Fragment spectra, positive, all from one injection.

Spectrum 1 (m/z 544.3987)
**> 50 %** 544.3998 [precursor]
**10–50 %** 365.2476 / 452.3526 [C30H46NO2+ loss of C3H8O3] / 484.3791 [C31H50NO3+ loss of C2H4O2]
**≤ 10 %** 81.0695 [C6H9+] / 95.0854 [C7H11+] / 109.1010 [C8H13+] / 123.1168 [C9H15+] / 137.1320 [C10H17+] / 191.1793 / 201.0910 [C13H13O2+] / 215.1063 [C14H15O2+] / 227.1067 [C15H15O2+] / 241.1225 [C16H17O2+] / 337.2530 [C24H33O+] / 434.3420 [C30H44NO+ loss of C3H10O4] / 453.3567 / 485.3823
What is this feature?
C33H54NO5+; most likely C33H53NO5 as [M+H]+. No structure assigned. Eluted at 16.5 min.

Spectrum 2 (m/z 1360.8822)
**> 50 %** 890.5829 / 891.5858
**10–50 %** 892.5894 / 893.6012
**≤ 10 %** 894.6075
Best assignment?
No confident match or formula. Eluted at 16.3 min.

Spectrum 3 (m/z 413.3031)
**> 50 %** 353.2838 [C25H37O+ loss of C2H4O2]
**10–50 %** 95.0856 [C7H11+] / 121.1010 [C9H13+] / 123.1168 [C9H15+] / 135.1163 [C10H15+] / 161.0954 [C11H13O+] / 191.1786 / 222.1116 / 354.2874 / 413.3040 [precursor]
**≤ 10 %** 105.0695 [C8H9+] / 107.0851 [C8H11+] / 109.1008 [C8H13+] / 119.0854 [C9H11+] / 133.1010 [C10H13+] / 137.1315 [C10H17+] / 215.1427 [C15H19O+ loss of C12H22O2] / 351.2680 [C25H35O+ loss of C2H6O2]
Which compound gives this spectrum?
C27H41O3+; most likely C27H40O3 as [M+H]+. No structure assigned. Eluted at 16.4 min.

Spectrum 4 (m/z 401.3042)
**> 50 %** 401.3040 [precursor]
**10–50 %** 95.0852 [C7H11+] / 109.1006 [C8H13+] / 123.1162 [C9H15+] / 137.1319 [C10H17+] / 191.1786 / 351.2673 [C25H35O+ loss of CH6O2] / 369.2777 [C25H37O2+ loss of CH4O] / 383.2934 [C26H39O2+ loss of H2O]
**≤ 10 %** 81.0695 [C6H9+] / 105.0694 [C8H9+] / 107.0851 [C8H11+] / 119.0849 [C9H11+] / 121.1007 [C9H13+] / 131.0847 [C10H11+] / 135.1164 [C10H15+] / 145.1003 [C11H13+] / 370.2809
Identity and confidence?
C26H41O3+; most likely C26H40O3 as [M+H]+. No structure assigned. Eluted at 15.7 min.

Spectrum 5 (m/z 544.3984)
**> 50 %** 544.3997 [precursor]
**10–50 %** 434.3423 [C30H44NO+ loss of C3H10O4] / 452.3529 [C30H46NO2+ loss of C3H8O3] / 484.3794 [C31H50NO3+ loss of C2H4O2]
**≤ 10 %** 81.0693 [C6H9+] / 95.0850 [C7H11+] / 109.1011 [C8H13+] / 123.1163 [C9H15+] / 137.1318 [C10H17+] / 149.1320 [C11H17+] / 191.1795 / 227.1061 [C15H15O2+] / 241.1223 [C16H17O2+] / 337.2526 [C24H33O+] / 365.2474 / 435.3461 / 453.3557 / 485.3826
What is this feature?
C33H54NO5+; most likely C33H53NO5 as [M+H]+. No structure assigned. Eluted at 16.5 min.

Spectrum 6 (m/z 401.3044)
**> 50 %** 401.3036 [precursor]
**10–50 %** 95.0851 [C7H11+] / 107.0848 [C8H11+] / 109.1005 [C8H13+] / 119.0850 [C9H11+] / 121.1006 [C9H13+] / 123.1161 [C9H15+] / 131.0848 [C10H11+] / 135.1161 [C10H15+] / 137.1316 [C10H17+] / 191.1783 / 351.2676 [C25H35O+ loss of CH6O2] / 369.2779 [C25H37O2+ loss of CH4O] / 383.2935 [C26H39O2+ loss of H2O]
**≤ 10 %** 81.0692 [C6H9+] / 105.0695 [C8H9+] / 135.0795 [C9H11O+] / 370.2812
Which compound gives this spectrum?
C26H41O3+; most likely C26H40O3 as [M+H]+. No structure assigned. Eluted at 15.7 min.

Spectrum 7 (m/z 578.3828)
**> 50 %** 578.3845 [precursor]
**10–50 %** 105.0693 [C8H9+] / 486.3373 [C33H44NO2+ loss of C3H8O3] / 518.3632 [C34H48NO3+ loss of C2H4O2]
**≤ 10 %** 95.0856 [C7H11+] / 109.1010 [C8H13+] / 123.1167 [C9H15+] / 137.1319 [C10H17+] / 191.1789 / 227.1076 / 241.1223 [C16H17O2+] / 337.2520 [C24H33O+] / 365.2486 [C25H33O2+] / 421.3676 / 487.3401 / 519.3672
Annotation?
C36H52NO5+; most likely C36H51NO5 as [M+H]+. No structure assigned. Likely class: Prenol lipids. Eluted at 16.3 min.

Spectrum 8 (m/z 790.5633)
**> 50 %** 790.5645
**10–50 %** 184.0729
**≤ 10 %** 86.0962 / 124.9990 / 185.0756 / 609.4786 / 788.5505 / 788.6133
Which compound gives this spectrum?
Not annotated. Eluted at 16.4 min.

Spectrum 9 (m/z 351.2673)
**> 50 %** 159.0801 [C11H11O+ loss of C14H24] / 351.2684 [precursor]
**10–50 %** 81.0696 [C6H9+] / 95.0849 [C7H11+] / 107.0856 [C8H11+] / 109.1007 [C8H13+] / 119.0851 [C9H11+] / 121.1006 [C9H13+] / 123.1164 [C9H15+] / 131.0851 [C10H11+] / 137.1325 [C10H17+] / 143.0853 [C11H11+] / 147.0798 [C10H11O+] / 160.0835 / 161.0957 [C11H13O+ loss of C14H22] / 173.0965 [C12H13O+ loss of C13H22] / 191.1790 / 213.1269 [C15H17O+ loss of C10H18]
Best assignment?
Composition C25H35O+; not identified further. Eluted at 15.6 min.

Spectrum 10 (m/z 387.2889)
**> 50 %** 369.2786 [C25H37O2+ loss of H2O]
**10–50 %** 95.0853 [C7H11+] / 123.1160 [C9H15+] / 131.0849 [C10H11+] / 351.2682 [C25H35O+ loss of 2 H2O] / 370.2822
**≤ 10 %** 105.0698 [C8H9+] / 107.0848 [C8H11+] / 109.1010 [C8H13+] / 119.0855 [C9H11+] / 121.1009 / 133.1008 [C10H13+] / 135.1166 [C10H15+] / 137.1314 [C10H17+] / 159.1164 [C12H15+] / 185.1322 [C14H17+] / 191.1789 / 352.2712
Which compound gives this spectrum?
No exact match. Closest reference: Prostaglandin A1, CCCCCC(O)C=CC1C=CC(=O)C1CCCCCCC(=O)O ([M+H-H2O]+ 319.2268), shifted by +68.0626 (+C5H8). 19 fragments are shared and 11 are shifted. Ion formula C25H39O3+. The scaffold is a hypothesis. Eluted at 15.7 min.

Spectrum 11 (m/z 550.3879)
**> 50 %** 550.3890 [precursor]
**10–50 %** 105.0694 [C8H9+] / 468.3269 [C33H42NO+ loss of C2H10O3] / 500.3524 [C34H46NO2+ loss of CH6O2] / 501.3560
**≤ 10 %** 95.0852 [C7H11+] / 109.1008 [C8H13+] / 123.1161 [C9H15+] / 137.1322 [C10H17+] / 161.0961 [C11H13O+] / 244.1326 [C15H18NO2+] / 257.2266 [C19H29+] / 294.1485 [C19H20NO2+] / 330.1845 / 344.2007 / 353.2840 [C25H37O+ loss of C10H15NO3] / 469.3307 / 532.3793 [C35H50NO3+ loss of H2O]
Which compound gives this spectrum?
C35H52NO4+; most likely C35H51NO4 as [M+H]+. No structure assigned. Eluted at 16.3 min.

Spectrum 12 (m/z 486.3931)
**> 50 %** 486.3931 [precursor]
**10–50 %** 230.1529 [C15H20NO+] / 436.3565 [C30H46NO+ loss of CH6O2] / 437.3602 / 484.3767
**≤ 10 %** 95.0851 [C7H11+] / 109.1007 [C8H13+] / 121.1002 [C9H13+] / 135.1162 [C10H15+] / 149.1307 / 180.1373 [C11H18NO+] / 191.1777 / 206.1539 [C13H20NO+] / 244.1683 [C16H22NO+] / 257.2252 [C19H29+] / 298.2149 [C20H28NO+ loss of C11H24O2] / 312.2299 [C21H30NO+ loss of C10H22O2] / 484.4343
Identity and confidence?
C31H52NO3+; most likely C31H51NO3 as [M+H]+. No structure assigned. Eluted at 16.1 min.

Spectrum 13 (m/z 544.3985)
**> 50 %** 544.3991 [precursor]
**10–50 %** 337.2522 [C24H33O+] / 365.2473 / 452.3521 [C30H46NO2+ loss of C3H8O3] / 484.3784 [C31H50NO3+ loss of C2H4O2]
**≤ 10 %** 81.0696 [C6H9+] / 95.0853 [C7H11+] / 109.1008 [C8H13+] / 123.1165 [C9H15+] / 137.1322 [C10H17+] / 191.1791 / 215.1062 [C14H15O2+] / 227.1060 [C15H15O2+] / 241.1219 [C16H17O2+] / 434.3421 [C30H44NO+ loss of C3H10O4] / 453.3549 / 485.3822 / 512.3734 [C32H50NO4+ loss of CH4O]
Identity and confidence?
C33H54NO5+; most likely C33H53NO5 as [M+H]+. No structure assigned. Eluted at 16.5 min.

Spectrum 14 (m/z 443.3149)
**> 50 %** 383.2935 [C26H39O2+ loss of C2H4O2]
**10–50 %** 95.0851 [C7H11+] / 107.0853 [C8H11+] / 109.1008 [C8H13+] / 123.1159 [C9H15+] / 177.0904 [C11H13O2+] / 191.1785 / 351.2673 [C25H35O+ loss of C3H8O3] / 384.2967 / 443.3147 [precursor]
**≤ 10 %** 81.0695 [C6H9+] / 105.0696 [C8H9+] / 119.0845 [C9H11+] / 121.1003 [C9H13+] / 131.0854 [C10H11+] / 137.1319 [C10H17+] / 149.1317 [C11H17+] / 369.2775 [C25H37O2+ loss of C3H6O2]
Identity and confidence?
Composition C28H43O4+; not identified further. Eluted at 16.0 min.

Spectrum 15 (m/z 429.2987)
**> 50 %** 351.2688 [C25H35O+ loss of C2H6O3] / 369.2792 [C25H37O2+ loss of C2H4O2]
**10–50 %** 95.0852 [C7H11+] / 109.1012 [C8H13+] / 119.0848 [C9H11+] / 121.1006 [C9H13+] / 123.1161 [C9H15+] / 135.1169 [C10H15+] / 137.1320 [C10H17+] / 163.1472 [C12H19+] / 191.1789 / 213.1275 [C15H17O+] / 352.2709 / 370.2820 / 426.3015 / 427.2986
**≤ 10 %** 107.0851 [C8H11+] / 257.2254 [C19H29+ loss of C8H12O4]
Annotation?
Composition C27H41O4+; not identified further. Eluted at 15.8 min.
Possible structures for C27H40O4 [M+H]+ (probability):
- CC(=O)OC1CC2C3(C)CCCC(C)(C)C3CCC2(C)C2CC=C(C=O)C(C=O)C12C, p=0.34
- none of these, p=0.66

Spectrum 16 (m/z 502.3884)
**> 50 %** 452.3531 [C30H46NO2+ loss of CH6O2] / 502.3896 [precursor]
**10–50 %** 420.3266 [C29H42NO+ loss of C2H10O3] / 453.3564
**≤ 10 %** 95.0855 [C7H11+] / 109.1010 [C8H13+] / 137.1326 [C10H17+] / 161.0960 [C11H13O+] / 196.1327 [C11H18NO2+] / 222.1492 [C13H20NO2+] / 243.2105 [C18H27+] / 246.1496 [C15H20NO2+] / 257.2260 [C19H29+] / 314.2118 [C20H28NO2+ loss of C11H24O2] / 328.2278 [C21H30NO2+ loss of C10H22O2] / 353.2845 [C25H37O+ loss of C6H15NO3] / 421.3304 / 484.3801
Best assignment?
Composition C31H52NO4+; not identified further. Eluted at 16.2 min.

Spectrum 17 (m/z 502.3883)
**> 50 %** 502.3878 [precursor]
**10–50 %** 420.3254 [C29H42NO+ loss of C2H10O3] / 452.3511 [C30H46NO2+ loss of CH6O2] / 484.3791 [C31H50NO3+ loss of H2O]
**≤ 10 %** 95.0851 [C7H11+] / 109.1006 [C8H13+] / 191.1786 / 208.1304 / 353.2834 [C25H37O+ loss of C6H15NO3] / 453.3550 / 485.3801 / 499.3895 / 500.3882
Identity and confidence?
Ion formula probably C31H52NO4+. Eluted at 16.1 min.

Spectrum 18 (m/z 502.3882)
**> 50 %** 452.3524 [C30H46NO2+ loss of CH6O2] / 502.3891 [precursor]
**10–50 %** 420.3270 [C29H42NO+ loss of C2H10O3] / 453.3558
**≤ 10 %** 95.0854 [C7H11+] / 109.1010 [C8H13+] / 161.0960 [C11H13O+] / 178.1227 [C11H16NO+] / 196.1330 [C11H18NO2+] / 222.1485 [C13H20NO2+] / 243.2111 [C18H27+] / 246.1487 [C15H20NO2+] / 257.2261 [C19H29+] / 314.2120 [C20H28NO2+ loss of C11H24O2] / 328.2277 [C21H30NO2+ loss of C10H22O2] / 353.2842 [C25H37O+ loss of C6H15NO3] / 421.3296 / 484.3778 [C31H50NO3+ loss of H2O]
Best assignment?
Composition C31H52NO4+; not identified further. Eluted at 16.2 min.

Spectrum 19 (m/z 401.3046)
**> 50 %** 401.3043 [precursor]
**10–50 %** 95.0852 [C7H11+] / 107.0845 [C8H11+] / 109.1006 [C8H13+] / 121.1011 [C9H13+] / 123.1157 [C9H15+] / 135.1161 [C10H15+] / 137.1317 [C10H17+] / 191.1788 / 351.2670 [C25H35O+ loss of CH6O2] / 369.2782 [C25H37O2+ loss of CH4O] / 370.2811 / 383.2936 [C26H39O2+ loss of H2O]
**≤ 10 %** 105.0693 [C8H9+] / 119.0847 [C9H11+] / 131.0843 [C10H11+] / 163.0740 [C10H11O2+] / 384.2973
Identity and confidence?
Composition C26H41O3+; not identified further. Eluted at 15.7 min.

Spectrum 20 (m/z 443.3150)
**> 50 %** 383.2941 [C26H39O2+ loss of C2H4O2]
**10–50 %** 95.0853 [C7H11+] / 109.1008 [C8H13+] / 123.1168 [C9H15+] / 177.0909 [C11H13O2+] / 191.1785 / 351.2681 [C25H35O+ loss of C3H8O3] / 384.2975 / 443.3157 [precursor]
**≤ 10 %** 81.0697 [C6H9+] / 119.0853 [C9H11+] / 121.1011 [C9H13+] / 131.0850 [C10H11+] / 135.1163 [C10H15+] / 137.1324 [C10H17+] / 149.1317 [C11H17+] / 159.1164 [C12H15+] / 369.2792 [C25H37O2+ loss of C3H6O2]
Identity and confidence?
Composition C28H43O4+; not identified further. Eluted at 16.0 min.

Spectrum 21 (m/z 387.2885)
**> 50 %** 369.2776 [C25H37O2+ loss of H2O]
**10–50 %** 95.0847 [C7H11+] / 109.1002 [C8H13+] / 131.0847 [C10H11+] / 191.1780 / 351.2669 [C25H35O+ loss of 2 H2O] / 370.2814
**≤ 10 %** 105.0692 [C8H9+] / 107.0848 [C8H11+] / 119.0848 [C9H11+] / 121.1009 / 123.1157 [C9H15+] / 135.1167 [C10H15+] / 137.1313 [C10H17+] / 145.1000 [C11H13+] / 157.0997 / 159.1159 [C12H15+] / 231.1364
What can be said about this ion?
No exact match. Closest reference: Prostaglandin A1, CCCCCC(O)C=CC1C=CC(=O)C1CCCCCCC(=O)O ([M+H-H2O]+ 319.2268), shifted by +68.0626 (+C5H8). 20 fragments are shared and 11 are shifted. Ion formula C25H39O3+. The formula is firmer than the structure. Eluted at 15.7 min.

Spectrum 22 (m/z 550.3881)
**> 50 %** 550.3885 [precursor]
**10–50 %** 105.0696 [C8H9+] / 468.3262 [C33H42NO+ loss of C2H10O3] / 500.3520 [C34H46NO2+ loss of CH6O2] / 501.3557
**≤ 10 %** 95.0855 [C7H11+] / 161.0954 [C11H13O+] / 226.1221 [C15H16NO+] / 229.1944 [C17H25+] / 243.2106 [C18H27+] / 244.1328 [C15H18NO2+] / 257.2263 [C19H29+] / 270.1482 [C17H20NO2+] / 294.1489 [C19H20NO2+] / 353.2844 [C25H37O+ loss of C10H15NO3] / 362.2116 [C24H28NO2+ loss of C11H24O2] / 469.3300 / 532.3792 [C35H50NO3+ loss of H2O]
What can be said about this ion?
C35H52NO4+; most likely C35H51NO4 as [M+H]+. No structure assigned. Eluted at 16.3 min.

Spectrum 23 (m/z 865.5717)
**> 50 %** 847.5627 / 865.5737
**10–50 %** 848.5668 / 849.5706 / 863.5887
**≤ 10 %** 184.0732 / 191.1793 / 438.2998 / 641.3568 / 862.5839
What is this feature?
No annotation. Eluted at 15.9 min.

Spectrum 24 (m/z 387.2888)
**> 50 %** 369.2780 [C25H37O2+ loss of H2O]
**10–50 %** 109.1006 [C8H13+] / 351.2677 [C25H35O+ loss of 2 H2O] / 370.2817
**≤ 10 %** 81.0693 [C6H9+] / 95.0851 [C7H11+] / 105.0693 [C8H9+] / 107.0850 [C8H11+] / 121.1003 [C9H13+] / 123.1162 [C9H15+] / 131.0841 / 135.1161 [C10H15+] / 137.1317 [C10H17+] / 145.1007 [C11H13+] / 159.1159 [C12H15+] / 191.1788 / 227.1418 [C16H19O+ loss of C9H20O2] / 352.2707
Best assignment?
C25H39O3+; most likely C25H38O3 as [M+H]+. No structure assigned. Eluted at 15.7 min.
Possible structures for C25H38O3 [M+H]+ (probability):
- CC1(C)CCCC2(C)C1CCC1(C)C2CC(O)C2(C)C3C(=O)OCC3=CCC12, p=0.06
- CC1(C)CCCC2(C)C1CCC1(C)C2CC(O)C2(C)C(C=O)C(C=O)=CCC12, p=0.04
- none of these, p=0.90

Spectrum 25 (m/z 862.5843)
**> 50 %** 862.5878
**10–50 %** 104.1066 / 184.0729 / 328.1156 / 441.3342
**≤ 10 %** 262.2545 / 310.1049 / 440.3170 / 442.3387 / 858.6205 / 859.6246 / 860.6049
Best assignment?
No confident match or formula. Eluted at 16.5 min.

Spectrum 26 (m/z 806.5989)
**> 50 %** 184.0725 [C5H15NO4P+]
**10–50 %** 806.5978 [precursor]
**≤ 10 %** 86.0959 / 124.9992 / 185.0758 / 804.5785
What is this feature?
C47H85NO7P+; most likely C47H84NO7P as [M+H]+. No structure assigned. Eluted at 16.5 min.

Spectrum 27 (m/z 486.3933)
**> 50 %** 486.3924 [precursor]
**10–50 %** 206.1526 [C13H20NO+] / 257.2249 [C19H29+] / 436.3557 [C30H46NO+ loss of CH6O2] / 437.3589 / 484.3757
**≤ 10 %** 95.0848 [C7H11+] / 109.1005 [C8H13+] / 123.1160 [C9H15+] / 133.1004 [C10H13+] / 137.1317 [C10H17+] / 180.1370 [C11H18NO+] / 230.1528 [C15H20NO+] / 244.1677 [C16H22NO+] / 298.2150 [C20H28NO+ loss of C11H24O2] / 300.2308 [C20H30NO+ loss of C11H22O2] / 312.2307 [C21H30NO+ loss of C10H22O2] / 484.4330
What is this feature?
C31H52NO3+; most likely C31H51NO3 as [M+H]+. No structure assigned. Eluted at 16.1 min.

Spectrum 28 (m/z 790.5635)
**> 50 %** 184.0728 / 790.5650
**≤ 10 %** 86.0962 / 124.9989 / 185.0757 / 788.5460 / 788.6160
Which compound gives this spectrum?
Unassigned. Eluted at 16.2 min.

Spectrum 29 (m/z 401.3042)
**> 50 %** 401.3045 [precursor]
**10–50 %** 81.0694 [C6H9+] / 95.0852 [C7H11+] / 107.0851 [C8H11+] / 109.1008 [C8H13+] / 119.0848 [C9H11+] / 121.1007 [C9H13+] / 123.1164 [C9H15+] / 131.0849 [C10H11+] / 135.1161 [C10H15+] / 137.1319 [C10H17+] / 191.1787 / 351.2679 [C25H35O+ loss of CH6O2] / 369.2785 [C25H37O2+ loss of CH4O] / 383.2942 [C26H39O2+ loss of H2O]
**≤ 10 %** 105.0694 [C8H9+] / 185.1318 [C14H17+] / 370.2817
Annotation?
C26H41O3+; most likely C26H40O3 as [M+H]+. No structure assigned. Eluted at 15.7 min.

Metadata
Organism: Hyrtios (sponge)
Study design: Marine sponges of many genera from several tropical locations were profiled by LC-MS/MS to study bromotyrosine alkaloids and their link to the microbiome. The design is observational, comparing sponge genera, with technical replicate injections per specimen.
Method: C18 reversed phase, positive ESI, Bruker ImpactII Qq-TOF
Extract: dichloromethane-methanol (1:1)
Material: frozen sponge tissue
Setting: Solomon Islands
Title: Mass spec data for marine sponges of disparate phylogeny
Tags: Marine sponge, Natural products
